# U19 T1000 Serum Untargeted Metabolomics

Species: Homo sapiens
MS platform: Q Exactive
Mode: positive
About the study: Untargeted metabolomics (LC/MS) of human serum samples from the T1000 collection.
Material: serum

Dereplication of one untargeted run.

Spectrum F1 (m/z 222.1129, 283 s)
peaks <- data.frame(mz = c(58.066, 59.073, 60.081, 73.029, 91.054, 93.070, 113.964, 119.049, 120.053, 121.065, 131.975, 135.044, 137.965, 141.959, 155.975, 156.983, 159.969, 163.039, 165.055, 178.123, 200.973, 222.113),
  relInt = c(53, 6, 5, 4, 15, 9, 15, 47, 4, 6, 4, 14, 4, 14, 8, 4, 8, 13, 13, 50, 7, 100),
  assignment = c("C3H8N+", NA, "C3H10N+", "C3H5O2+", "C7H7+", "C7H9+", NA, "C8H7O+", NA, "C8H9O+", NA, "C8H7O2+ loss of C4H9NO", NA, NA, NA, NA, NA, "C9H7O3+ loss of C3H9N", "C9H9O3+ loss of C3H7N", "C11H16NO+ loss of CO2", NA, "precursor"))
-> Ion formula C12H16NO3+; adduct and structure open. (p = 1.00)

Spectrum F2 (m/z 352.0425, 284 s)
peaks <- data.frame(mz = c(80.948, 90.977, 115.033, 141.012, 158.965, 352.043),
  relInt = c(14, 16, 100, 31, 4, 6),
  assignment = c(NA, NA, "C4H7N2S+", "C5H5N2OS+", NA, "precursor"))
-> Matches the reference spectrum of Meloxicam. Formula C14H13N3O4S2, ion [M+H]+, structure Cc1cnc(NC(=O)C2=C(O)c3ccccc3S(=O)(=O)N2C)s1. The isomer Cc1cnc(NC(=O)C2C(=O)c3ccccc3S(=O)(=O)N2C)s1 fits about as well. Compound class: Benzothiazines.

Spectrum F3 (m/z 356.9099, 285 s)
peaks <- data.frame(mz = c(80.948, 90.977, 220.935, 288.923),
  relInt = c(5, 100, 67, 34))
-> No confident match or formula.

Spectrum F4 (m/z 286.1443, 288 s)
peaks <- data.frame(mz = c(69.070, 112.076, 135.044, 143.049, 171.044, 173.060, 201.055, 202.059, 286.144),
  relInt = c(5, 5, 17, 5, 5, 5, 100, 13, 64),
  assignment = c("C5H9+", "C6H10NO+ from *C(=O)N1CCCCC1", "C8H7O2+", "C10H7O+", "C11H7O2+", "C11H9O2+ from *C=CC=Cc1ccc2c(c1)OCO2", "C12H9O3+ from *C(=O)C=CC=Cc1ccc2c(c1)OCO2", NA, "precursor"))
-> Neutral formula C17H19NO3 ([M+H]+); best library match Piperine, SMILES O=C(C=CC=Cc1ccc2c(c1)OCO2)N1CCCCC1. Isomers are not excluded. (Alkaloids and derivatives)

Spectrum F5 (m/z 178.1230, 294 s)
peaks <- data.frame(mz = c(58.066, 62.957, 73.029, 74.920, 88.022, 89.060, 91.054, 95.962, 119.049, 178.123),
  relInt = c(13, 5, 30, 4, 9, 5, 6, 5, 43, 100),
  assignment = c("C3H8N+", NA, NA, NA, NA, NA, "C7H7+ loss of C4H9NO", NA, "C8H7O+ loss of C3H9N", "precursor"))
-> Ion formula C11H16NO+; adduct and structure open. (p = 1.00).
Chance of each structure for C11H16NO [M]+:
  trimethyl(phenacyl)azanium, C[N+](C)(C)CC(=O)c1ccccc1, p=0.22
  (2-formylphenyl)methyl-trimethylazanium, C[N+](C)(C)Cc1ccccc1C=O, p=0.14
  (3-formylphenyl)methyl-trimethylazanium, C[N+](C)(C)Cc1cccc(C=O)c1, p=0.10
  (4-formylphenyl)methyl-trimethylazanium, C[N+](C)(C)Cc1ccc(C=O)cc1, p=0.03
  other, p=0.51

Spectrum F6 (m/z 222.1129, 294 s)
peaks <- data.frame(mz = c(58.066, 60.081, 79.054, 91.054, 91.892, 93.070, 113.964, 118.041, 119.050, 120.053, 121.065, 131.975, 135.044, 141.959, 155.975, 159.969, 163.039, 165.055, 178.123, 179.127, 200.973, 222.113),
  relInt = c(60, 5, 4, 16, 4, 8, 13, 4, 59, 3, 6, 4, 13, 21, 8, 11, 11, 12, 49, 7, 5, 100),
  assignment = c("C3H8N+", "C3H10N+", "C6H7+", "C7H7+", NA, "C7H9+", NA, NA, "C8H7O+", NA, "C8H9O+", NA, "C8H7O2+ loss of C4H9NO", NA, NA, NA, "C9H7O3+ loss of C3H9N", "C9H9O3+ loss of C3H7N", "C11H16NO+ loss of CO2", NA, NA, "precursor"))
-> Ion formula C12H16NO3+; adduct and structure open. (p = 1.00)

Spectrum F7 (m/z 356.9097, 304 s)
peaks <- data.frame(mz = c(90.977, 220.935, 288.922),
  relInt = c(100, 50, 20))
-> No annotation.

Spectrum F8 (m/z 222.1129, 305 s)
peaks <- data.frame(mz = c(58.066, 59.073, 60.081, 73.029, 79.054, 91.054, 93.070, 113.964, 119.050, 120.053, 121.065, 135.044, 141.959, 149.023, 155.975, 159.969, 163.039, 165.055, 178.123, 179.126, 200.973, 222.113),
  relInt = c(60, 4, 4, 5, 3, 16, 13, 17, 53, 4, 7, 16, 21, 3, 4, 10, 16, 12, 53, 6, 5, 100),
  assignment = c("C3H8N+", NA, "C3H10N+", "C3H5O2+", "C6H7+", "C7H7+", "C7H9+", NA, "C8H7O+", NA, "C8H9O+", "C8H7O2+ loss of C4H9NO", NA, "C8H5O3+ loss of C4H11N", NA, NA, "C9H7O3+ loss of C3H9N", "C9H9O3+ loss of C3H7N", "C11H16NO+ loss of CO2", NA, NA, "precursor"))
-> Ion formula C12H16NO3+; adduct and structure open. (p = 1.00)
